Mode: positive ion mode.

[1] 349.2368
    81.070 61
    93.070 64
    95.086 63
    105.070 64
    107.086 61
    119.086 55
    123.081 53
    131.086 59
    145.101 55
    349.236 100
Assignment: Composition C21H33O4+; not identified further. Observed at 515 s.

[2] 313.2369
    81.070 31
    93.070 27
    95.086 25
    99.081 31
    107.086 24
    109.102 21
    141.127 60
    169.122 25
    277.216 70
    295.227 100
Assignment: Peaks explained: 295.227 C18H31O3+, 277.216 C18H29O2+, 99.081 C6H11O+, 81.070 C6H9+. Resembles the [M+H-H2O]+ spectrum of FA 18:2;O3 (m/z 311.2217); the precursor differs by +H2. That gives C18H33O4+. The link is tentative. Observed at 517 s.

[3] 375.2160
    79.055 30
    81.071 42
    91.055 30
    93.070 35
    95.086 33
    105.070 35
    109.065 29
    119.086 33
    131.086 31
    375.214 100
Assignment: Unassigned. Observed at 518 s.

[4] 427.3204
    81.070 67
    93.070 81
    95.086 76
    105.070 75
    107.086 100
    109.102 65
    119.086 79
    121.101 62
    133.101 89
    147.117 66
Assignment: Composition C28H43O3+; not identified further. Observed at 519 s.

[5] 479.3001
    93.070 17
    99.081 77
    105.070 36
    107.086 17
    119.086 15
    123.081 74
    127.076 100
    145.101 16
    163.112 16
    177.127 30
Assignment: Composition C27H43O7+; not identified further. Observed at 520 s.

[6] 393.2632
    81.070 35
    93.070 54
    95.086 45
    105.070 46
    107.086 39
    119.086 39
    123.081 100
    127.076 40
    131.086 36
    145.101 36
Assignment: Composition C23H37O5+; not identified further. Observed at 520 s.

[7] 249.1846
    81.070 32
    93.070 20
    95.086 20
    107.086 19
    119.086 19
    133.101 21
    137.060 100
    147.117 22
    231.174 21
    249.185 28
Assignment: Main product ions: 231.174 C16H23O+, 147.117 C11H15+, 137.060 C8H9O2+, 95.086 C7H11+, 93.070 C7H9+, 81.070 C6H9+. Composition C16H25O2+; not identified further. Observed at 525 s.

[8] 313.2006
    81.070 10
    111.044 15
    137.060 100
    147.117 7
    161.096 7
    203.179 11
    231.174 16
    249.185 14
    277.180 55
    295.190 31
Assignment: Composition C17H29O5+; not identified further. Observed at 525 s.

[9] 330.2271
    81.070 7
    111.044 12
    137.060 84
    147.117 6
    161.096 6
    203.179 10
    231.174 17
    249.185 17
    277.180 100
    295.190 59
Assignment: Composition C17H32NO5+; not identified further. Observed at 526 s.

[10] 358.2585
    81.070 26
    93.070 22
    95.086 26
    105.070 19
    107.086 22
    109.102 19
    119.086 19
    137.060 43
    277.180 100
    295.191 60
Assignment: C19H36NO5+; most likely C19H32O5 as [M+NH4]+. No structure assigned. Observed at 526 s.
Structure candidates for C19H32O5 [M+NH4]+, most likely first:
  CCOC(=O)CCCCCCCCCCC1(O)OC(=O)C(C)=C1C (in silico) 19%
  not listed 81%

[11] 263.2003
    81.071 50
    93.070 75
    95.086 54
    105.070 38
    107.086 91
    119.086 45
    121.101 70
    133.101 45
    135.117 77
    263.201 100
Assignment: Composition C17H27O2+; not identified further. Observed at 527 s.

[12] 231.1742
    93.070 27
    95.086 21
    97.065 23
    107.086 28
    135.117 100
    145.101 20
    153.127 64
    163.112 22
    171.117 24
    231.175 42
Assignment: Composition C16H23O+; not identified further. Observed at 527 s.

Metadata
Source given for the study: environmental samples
Mass spectrometer: Q Exactive
This injection: method: positive mode; material: seawater dissolved organic matter; setting: sea foam; extract: PPL solid-phase extraction
Dataset: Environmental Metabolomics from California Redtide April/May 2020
Tags: DOM, Environmental Metabolomics, Red Tide, Bloom
MassIVE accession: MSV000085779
